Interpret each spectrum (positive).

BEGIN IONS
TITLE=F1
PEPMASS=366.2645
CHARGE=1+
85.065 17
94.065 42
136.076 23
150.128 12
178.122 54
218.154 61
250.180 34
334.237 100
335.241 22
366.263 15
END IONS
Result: C21H36NO4+; most likely C21H35NO4 as [M+H]+. No structure assigned. (p = 0.97). Eluted at 14.0 min.
Peaks:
366.263 C21H36NO4+ (precursor)
334.237 C20H32NO3+ loss of CH4O
250.180 C15H24NO2+
218.154 C14H20NO+
178.122 C11H16NO+
150.128 C10H16N+
136.076 C8H10NO+
94.065 C6H8N+
85.065 C5H9O+

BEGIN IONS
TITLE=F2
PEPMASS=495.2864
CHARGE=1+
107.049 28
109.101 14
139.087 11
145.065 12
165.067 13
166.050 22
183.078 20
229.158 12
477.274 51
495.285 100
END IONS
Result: C29H39N2O5+; most likely C29H38N2O5 as [M+H]+. No structure assigned. (p = 0.92). Eluted at 14.0 min.
Peaks:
495.285 C29H39N2O5+ (precursor)
477.274 C29H37N2O4+ loss of H2O
229.158 C16H21O+
166.050 C8H8NO3+
165.067 C8H9N2O2+
145.065 C10H9O+
139.087 C7H11N2O+
109.101 C8H13+
107.049 C7H7O+
Possible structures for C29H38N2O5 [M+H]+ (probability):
Ikarugamycin epoxide, CCC1C(C)CC2C3CC4C=CC(O)=C5C(=O)NC(CCCNC(=O)C=CCC4C3C3OC3C12)C5=O, p=13%
Xanthobaccin C, CCC1CC2CC3C4CC=CC(=O)NCCCC5NC(=O)C(=C5O)C(=O)C=CC4CC(=O)C3C2C1C, p=13%
something else, p=74%

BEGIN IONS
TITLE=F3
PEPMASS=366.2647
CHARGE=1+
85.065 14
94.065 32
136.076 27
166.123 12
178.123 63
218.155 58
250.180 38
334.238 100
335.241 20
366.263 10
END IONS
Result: C21H36NO4+; most likely C21H35NO4 as [M+H]+. No structure assigned. (p = 0.98). Eluted at 14.0 min.
Peaks:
366.263 C21H36NO4+ (precursor)
334.238 C20H32NO3+ loss of CH4O
250.180 C15H24NO2+
218.155 C14H20NO+
178.123 C11H16NO+
166.123 C10H16NO+
136.076 C8H10NO+
94.065 C6H8N+
85.065 C5H9O+

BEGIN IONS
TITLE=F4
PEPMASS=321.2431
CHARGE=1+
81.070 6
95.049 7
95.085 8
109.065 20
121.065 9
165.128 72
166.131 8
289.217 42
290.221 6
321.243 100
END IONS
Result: Ion formula C20H33O3+; adduct and structure open. (p = 0.92). Eluted at 14.3 min.
Peaks:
321.243 C20H33O3+ (precursor)
289.217 C19H29O2+ loss of CH4O
165.128 C11H17O+
121.065 C8H9O+
109.065 C7H9O+
95.085 C7H11+
95.049 C6H7O+
81.070 C6H9+
Possible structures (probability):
methyl (E)-9-(3-methyl-5-pentylfuran-2-yl)non-8-enoate, CCCCCc1cc(C)c(C=CCCCCCCC(=O)OC)o1 as [M+H]+, p=27%
methyl 9-hydroxy-9-(3-methyl-5-pentylfuran-2-yl)nonanoate, CCCCCc1cc(C)c(C(O)CCCCCCCC(=O)OC)o1 as [M+H-H2O]+, p=6%
something else, p=67%

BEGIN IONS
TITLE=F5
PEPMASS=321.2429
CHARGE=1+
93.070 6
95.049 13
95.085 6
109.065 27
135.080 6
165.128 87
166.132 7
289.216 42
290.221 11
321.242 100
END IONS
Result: Ion formula C20H33O3+; adduct and structure open. (p = 0.92). Eluted at 14.3 min.
Peaks:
321.242 C20H33O3+ (precursor)
289.216 C19H29O2+ loss of CH4O
165.128 C11H17O+
135.080 C9H11O+
109.065 C7H9O+
95.085 C7H11+
95.049 C6H7O+
93.070 C7H9+

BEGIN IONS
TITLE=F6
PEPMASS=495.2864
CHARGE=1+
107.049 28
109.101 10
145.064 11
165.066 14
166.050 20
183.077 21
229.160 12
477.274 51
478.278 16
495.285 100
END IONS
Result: C29H39N2O5+; most likely C29H38N2O5 as [M+H]+. No structure assigned. (p = 0.92). Eluted at 14.4 min.
Peaks:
495.285 C29H39N2O5+ (precursor)
477.274 C29H37N2O4+ loss of H2O
229.160 C16H21O+
183.077 C8H11N2O3+
166.050 C8H8NO3+
165.066 C8H9N2O2+
145.064 C10H9O+
109.101 C8H13+
107.049 C7H7O+
Possible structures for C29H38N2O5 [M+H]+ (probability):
Ikarugamycin epoxide, CCC1C(C)CC2C3CC4C=CC(O)=C5C(=O)NC(CCCNC(=O)C=CCC4C3C3OC3C12)C5=O, p=13%
Xanthobaccin C, CCC1CC2CC3C4CC=CC(=O)NCCCC5NC(=O)C(=C5O)C(=O)C=CC4CC(=O)C3C2C1C, p=13%
something else, p=74%

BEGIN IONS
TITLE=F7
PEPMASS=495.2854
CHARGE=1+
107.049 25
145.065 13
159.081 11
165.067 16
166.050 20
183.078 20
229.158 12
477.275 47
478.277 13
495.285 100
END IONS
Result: C29H39N2O5+; most likely C29H38N2O5 as [M+H]+. No structure assigned. (p = 0.92). Eluted at 14.5 min.
Peaks:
495.285 C29H39N2O5+ (precursor)
477.275 C29H37N2O4+ loss of H2O
229.158 C16H21O+
166.050 C8H8NO3+
165.067 C8H9N2O2+
159.081 C11H11O+
145.065 C10H9O+
107.049 C7H7O+
Possible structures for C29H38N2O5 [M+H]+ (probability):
Ikarugamycin epoxide, CCC1C(C)CC2C3CC4C=CC(O)=C5C(=O)NC(CCCNC(=O)C=CCC4C3C3OC3C12)C5=O, p=13%
Xanthobaccin C, CCC1CC2CC3C4CC=CC(=O)NCCCC5NC(=O)C(=C5O)C(=O)C=CC4CC(=O)C3C2C1C, p=13%
something else, p=74%

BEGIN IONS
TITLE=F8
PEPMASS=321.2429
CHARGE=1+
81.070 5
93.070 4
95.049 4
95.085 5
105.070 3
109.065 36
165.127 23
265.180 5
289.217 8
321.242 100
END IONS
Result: C20H33O3+; most likely C20H32O3 as [M+H]+. No structure assigned. (p = 0.84). Eluted at 14.5 min.
Peaks:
321.242 C20H33O3+ (precursor)
289.217 C19H29O2+ loss of CH4O
265.180 C16H25O3+ loss of C4H8
165.127 C11H17O+
109.065 C7H9O+
105.070 C8H9+
95.085 C7H11+
95.049 C6H7O+
93.070 C7H9+
81.070 C6H9+

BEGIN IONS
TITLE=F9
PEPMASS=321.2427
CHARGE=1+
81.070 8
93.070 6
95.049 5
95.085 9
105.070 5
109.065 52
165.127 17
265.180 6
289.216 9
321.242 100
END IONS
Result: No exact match. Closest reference: FA 18:3 methyl ester ([M+H]+ 293.2475), shifted by +27.9949 (+CO). That gives C20H32O3 ([M+H]+). The link is tentative. Eluted at 14.5 min.
Peaks:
321.242 C20H33O3+ (precursor)
289.216 C19H29O2+ loss of CH4O
165.127 C11H17O+
109.065 C7H9O+
105.070 C8H9+
95.085 C7H11+
95.049 C6H7O+
93.070 C7H9+
81.070 C6H9+

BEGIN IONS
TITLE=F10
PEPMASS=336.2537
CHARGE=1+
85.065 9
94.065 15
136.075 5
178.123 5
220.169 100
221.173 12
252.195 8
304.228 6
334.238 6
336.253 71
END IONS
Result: C20H34NO3+; most likely C20H33NO3 as [M+H]+. No structure assigned. (p = 0.72). Eluted at 14.5 min.
Peaks:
336.253 C20H34NO3+ (precursor)
304.228 C19H30NO2+ loss of CH4O
252.195 C15H26NO2+ loss of C5H8O
220.169 C14H22NO+
178.123 C11H16NO+
136.075 C8H10NO+
94.065 C6H8N+
85.065 C5H9O+

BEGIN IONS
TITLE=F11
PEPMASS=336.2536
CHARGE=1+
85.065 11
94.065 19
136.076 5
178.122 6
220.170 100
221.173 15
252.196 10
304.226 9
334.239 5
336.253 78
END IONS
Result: C20H34NO3+; most likely C20H33NO3 as [M+H]+. No structure assigned. (p = 0.72). Eluted at 14.5 min.
Peaks:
336.253 C20H34NO3+ (precursor)
304.226 C19H30NO2+ loss of CH4O
252.196 C15H26NO2+ loss of C5H8O
220.170 C14H22NO+
178.122 C11H16NO+
136.076 C8H10NO+
94.065 C6H8N+
85.065 C5H9O+

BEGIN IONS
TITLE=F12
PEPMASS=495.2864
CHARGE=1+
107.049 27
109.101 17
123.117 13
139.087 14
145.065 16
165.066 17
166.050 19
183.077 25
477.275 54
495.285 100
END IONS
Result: C29H39N2O5+; most likely C29H38N2O5 as [M+H]+. No structure assigned. (p = 0.92). Eluted at 14.7 min.
Peaks:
495.285 C29H39N2O5+ (precursor)
477.275 C29H37N2O4+ loss of H2O
183.077 C8H11N2O3+
166.050 C8H8NO3+
165.066 C8H9N2O2+
145.065 C10H9O+
139.087 C7H11N2O+
123.117 C9H15+
109.101 C8H13+
107.049 C7H7O+
Possible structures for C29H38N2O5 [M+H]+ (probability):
Ikarugamycin epoxide, CCC1C(C)CC2C3CC4C=CC(O)=C5C(=O)NC(CCCNC(=O)C=CCC4C3C3OC3C12)C5=O, p=13%
Xanthobaccin C, CCC1CC2CC3C4CC=CC(=O)NCCCC5NC(=O)C(=C5O)C(=O)C=CC4CC(=O)C3C2C1C, p=13%
something else, p=74%

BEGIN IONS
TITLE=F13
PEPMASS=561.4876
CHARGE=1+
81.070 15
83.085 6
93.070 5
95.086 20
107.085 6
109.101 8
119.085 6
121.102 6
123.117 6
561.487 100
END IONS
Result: Ion formula C36H65O4+; adduct and structure open. Likely class: Fatty Acyls. (p = 1.00). Eluted at 14.7 min.
Peaks:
561.487 C36H65O4+ (precursor)
123.117 C9H15+
121.102 C9H13+
119.085 C9H11+
109.101 C8H13+
107.085 C8H11+
95.086 C7H11+
93.070 C7H9+
83.085 C6H11+
81.070 C6H9+

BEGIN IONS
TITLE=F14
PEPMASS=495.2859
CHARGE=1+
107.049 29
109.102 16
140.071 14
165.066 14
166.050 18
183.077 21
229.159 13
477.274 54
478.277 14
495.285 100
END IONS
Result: C29H39N2O5+; most likely C29H38N2O5 as [M+H]+. No structure assigned. (p = 0.94). Eluted at 14.9 min.
Peaks:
495.285 C29H39N2O5+ (precursor)
477.274 C29H37N2O4+ loss of H2O
229.159 C16H21O+
183.077 C8H11N2O3+
166.050 C8H8NO3+
165.066 C8H9N2O2+
140.071 C7H10NO2+
109.102 C8H13+
107.049 C7H7O+
Possible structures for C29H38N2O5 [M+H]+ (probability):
Ikarugamycin epoxide, CCC1C(C)CC2C3CC4C=CC(O)=C5C(=O)NC(CCCNC(=O)C=CCC4C3C3OC3C12)C5=O, p=13%
Xanthobaccin C, CCC1CC2CC3C4CC=CC(=O)NCCCC5NC(=O)C(=C5O)C(=O)C=CC4CC(=O)C3C2C1C, p=13%
something else, p=74%

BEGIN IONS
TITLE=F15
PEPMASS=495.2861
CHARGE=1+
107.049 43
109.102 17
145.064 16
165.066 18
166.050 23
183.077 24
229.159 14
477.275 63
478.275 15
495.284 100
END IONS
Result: C29H39N2O5+; most likely C29H38N2O5 as [M+H]+. No structure assigned. (p = 0.93). Eluted at 14.9 min.
Peaks:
495.284 C29H39N2O5+ (precursor)
477.275 C29H37N2O4+ loss of H2O
229.159 C16H21O+
183.077 C8H11N2O3+
166.050 C8H8NO3+
165.066 C8H9N2O2+
145.064 C10H9O+
109.102 C8H13+
107.049 C7H7O+
Possible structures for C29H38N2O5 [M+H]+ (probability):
Ikarugamycin epoxide, CCC1C(C)CC2C3CC4C=CC(O)=C5C(=O)NC(CCCNC(=O)C=CCC4C3C3OC3C12)C5=O, p=13%
Xanthobaccin C, CCC1CC2CC3C4CC=CC(=O)NCCCC5NC(=O)C(=C5O)C(=O)C=CC4CC(=O)C3C2C1C, p=13%
something else, p=74%

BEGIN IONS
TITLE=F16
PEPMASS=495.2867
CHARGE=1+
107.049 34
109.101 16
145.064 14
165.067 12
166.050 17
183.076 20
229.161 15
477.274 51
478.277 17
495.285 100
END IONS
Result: C29H39N2O5+; most likely C29H38N2O5 as [M+H]+. No structure assigned. (p = 0.92). Eluted at 15.0 min.
Peaks:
495.285 C29H39N2O5+ (precursor)
477.274 C29H37N2O4+ loss of H2O
183.076 C8H11N2O3+
166.050 C8H8NO3+
165.067 C8H9N2O2+
145.064 C10H9O+
109.101 C8H13+
107.049 C7H7O+
Possible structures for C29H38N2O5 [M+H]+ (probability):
Ikarugamycin epoxide, CCC1C(C)CC2C3CC4C=CC(O)=C5C(=O)NC(CCCNC(=O)C=CCC4C3C3OC3C12)C5=O, p=13%
Xanthobaccin C, CCC1CC2CC3C4CC=CC(=O)NCCCC5NC(=O)C(=C5O)C(=O)C=CC4CC(=O)C3C2C1C, p=13%
something else, p=74%

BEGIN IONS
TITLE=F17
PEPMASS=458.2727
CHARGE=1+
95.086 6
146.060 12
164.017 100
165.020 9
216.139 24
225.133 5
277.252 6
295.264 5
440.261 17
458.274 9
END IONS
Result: Formula only (level 4): C21H41NO8, [M+Na]+. Eluted at 15.0 min.
Peaks:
458.274 C21H41NNaO8+ (precursor)
440.261 C21H39NNaO7+ loss of H2O
295.264 C19H35O2+
277.252 C19H33O+
225.133 C9H21O6+
216.139 C14H18NO+
164.017 C2H7NNaO6+
146.060 C9H8NO+
95.086 C7H11+

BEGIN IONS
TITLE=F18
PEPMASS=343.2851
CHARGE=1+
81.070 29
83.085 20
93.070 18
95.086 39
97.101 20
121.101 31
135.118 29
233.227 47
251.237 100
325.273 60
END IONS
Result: Lipid MG 17:1 (C20H38O4, [M+H]+); chains and positions are not fixed. (p = 0.98). Eluted at 15.0 min.
Peaks:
325.273 C20H37O3+ loss of H2O
251.237 C17H31O+ loss of C3H8O3
233.227 C17H29+
135.118 C10H15+
121.101 C9H13+
97.101 C7H13+
95.086 C7H11+
93.070 C7H9+
83.085 C6H11+
81.070 C6H9+

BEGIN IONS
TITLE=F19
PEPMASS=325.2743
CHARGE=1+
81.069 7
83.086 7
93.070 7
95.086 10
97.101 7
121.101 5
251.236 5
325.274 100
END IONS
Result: Ion formula C20H37O3+; adduct and structure open. (p = 0.99) May be an in-source fragment of F18. Eluted at 15.0 min.
Peaks:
325.274 C20H37O3+ (precursor)
251.236 C17H31O+ loss of C3H6O2
121.101 C9H13+
97.101 C7H13+
95.086 C7H11+
93.070 C7H9+
83.086 C6H11+
81.069 C6H9+

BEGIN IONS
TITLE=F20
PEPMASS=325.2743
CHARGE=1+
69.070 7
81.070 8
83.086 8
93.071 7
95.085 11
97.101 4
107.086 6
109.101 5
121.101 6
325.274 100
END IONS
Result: Ion formula C20H37O3+; adduct and structure open. Likely class: Glycerolipids. (p = 0.99). Eluted at 15.1 min.
Peaks:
325.274 C20H37O3+ (precursor)
121.101 C9H13+
109.101 C8H13+
107.086 C8H11+
97.101 C7H13+
95.085 C7H11+
93.071 C7H9+
83.086 C6H11+
81.070 C6H9+
69.070 C5H9+

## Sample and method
Organism: Pseudoalteromonas
Mass spectrometer: impact II
Extract: dried (lyophilized) material
Material: bacterial culture from coral isolate
Tags: microbeMAAST, Burkholderia, Virbrio
Accession: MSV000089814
